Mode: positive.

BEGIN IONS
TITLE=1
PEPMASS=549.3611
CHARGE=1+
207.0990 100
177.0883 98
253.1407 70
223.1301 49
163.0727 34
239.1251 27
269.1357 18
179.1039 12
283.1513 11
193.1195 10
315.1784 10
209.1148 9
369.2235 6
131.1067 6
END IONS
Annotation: Unknown. Retention time: 7.6 min.

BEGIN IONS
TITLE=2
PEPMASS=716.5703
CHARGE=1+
536.5038 100 C34H66NO3+
554.5146 18
575.5037 17
282.2791 15 C18H36NO+
272.2586 8 C16H34NO2+
264.2689 8 C18H34N+
60.0452 6
121.1013 6
518.4907 5
247.2422 4 C18H31+
95.0859 4
END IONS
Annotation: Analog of HexCer 34:0;O4; mass difference -18.0106, -H2O. That gives C40H78NO9+. The scaffold is a hypothesis. Retention time: 7.7 min.

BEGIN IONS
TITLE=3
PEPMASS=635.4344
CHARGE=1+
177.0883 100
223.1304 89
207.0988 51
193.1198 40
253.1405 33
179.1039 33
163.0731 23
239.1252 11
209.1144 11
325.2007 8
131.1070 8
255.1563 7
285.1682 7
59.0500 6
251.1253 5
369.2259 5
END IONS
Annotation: No confident match or formula. Retention time: 7.7 min.

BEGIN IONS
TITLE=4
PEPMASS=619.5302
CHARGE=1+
341.3049 100 C21H41O3+
335.2581 68 C21H35O3+
261.2213 67 C18H29O+
95.0860 23 C7H11+
81.0705 20 C6H9+
109.1014 18 C8H13+
243.2090 15
71.0861 14 C5H11+
601.5193 13 C39H69O4+ loss of H2O
123.1168 12 C9H15+
317.2475 12 C21H33O2+
135.1168 11 C10H15+
57.0707 11 C4H9+
67.0550 11 C5H7+
85.1017 10 C6H13+
121.1016 9 C9H13+
173.1324 7 C13H17+
149.1326 7 C11H17+
159.1172 7 C12H15+
163.1478 7
107.0860 7 C8H11+
83.0862 6 C6H11+
END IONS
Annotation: C39H71O5+; most likely C39H70O5 as [M+H]+. No structure assigned. Likely class: Glycerolipids. Retention time: 7.7 min.

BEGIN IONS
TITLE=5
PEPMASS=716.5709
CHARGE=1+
536.5038 100 C34H66NO3+
575.5036 26 C37H67O4+
554.5147 20 C34H68NO4+
282.2794 14 C18H36NO+
272.2583 10 C16H34NO2+
60.0452 8 C2H6NO+
264.2690 8 C18H34N+
518.4930 6 C34H64NO2+
81.0705 6 C6H9+
121.1014 6 C9H13+
95.0860 5 C7H11+
END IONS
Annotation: Ion formula C40H78NO9+; adduct and structure open. Likely class: Sphingolipids. Retention time: 7.7 min.

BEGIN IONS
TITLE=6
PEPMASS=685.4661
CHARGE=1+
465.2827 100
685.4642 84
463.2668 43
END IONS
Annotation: Unknown. Retention time: 7.7 min.

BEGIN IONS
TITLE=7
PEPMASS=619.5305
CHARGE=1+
341.3047 100 C21H41O3+
261.2214 68 C18H29O+
335.2581 66 C21H35O3+
95.0860 23 C7H11+
81.0705 21 C6H9+
601.5203 16 C39H69O4+ loss of H2O
109.1017 14 C8H13+
317.2476 14 C21H33O2+
135.1172 13 C10H15+
243.2107 13 C18H27+
121.1016 12 C9H13+
71.0862 12 C5H11+
57.0706 11 C4H9+
67.0549 11 C5H7+
97.1017 9 C7H13+
83.0861 9 C6H11+
173.1327 8 C13H17+
619.5253 8 C39H71O5+ (precursor)
149.1325 8 C11H17+
107.0858 7 C8H11+
123.1168 7 C9H15+
161.1325 7 C12H17+
END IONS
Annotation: C39H71O5+; most likely C39H70O5 as [M+H]+. No structure assigned. Likely class: Glycerolipids. Retention time: 7.7 min.

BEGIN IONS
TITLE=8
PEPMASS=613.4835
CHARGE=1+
613.4836 100 C39H65O5+ (precursor)
335.2588 19 C21H35O3+
81.0704 16 C6H9+
337.2759 16 C21H37O3+
595.4749 14 C39H63O4+ loss of H2O
259.2061 13 C18H27O+
95.0862 12 C7H11+
109.1015 11 C8H13+
261.2218 11 C18H29O+
135.1169 11 C10H15+
161.1325 11 C12H17+
149.1326 11 C11H17+
333.2434 10 C21H33O3+
121.1016 9 C9H13+
147.1168 8 C11H15+
67.0550 8 C5H7+
133.1015 7 C10H13+
93.0705 7 C7H9+
123.1169 7 C9H15+
107.0857 6 C8H11+
159.1167 6 C12H15+
137.1320 5
END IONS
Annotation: C39H65O5+; most likely C39H64O5 as [M+H]+. No structure assigned. Likely class: Glycerolipids. Retention time: 7.7 min.

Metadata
Sample origin: Chrysanthemum
Acquired on: Orbitrap Fusion
Study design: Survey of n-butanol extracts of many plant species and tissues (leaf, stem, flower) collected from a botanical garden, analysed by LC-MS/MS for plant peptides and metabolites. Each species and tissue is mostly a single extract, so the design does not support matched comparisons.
Setting: botanical garden, adult live plants
Material: leaf
Study: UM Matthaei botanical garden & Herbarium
Tags: Plant peptides
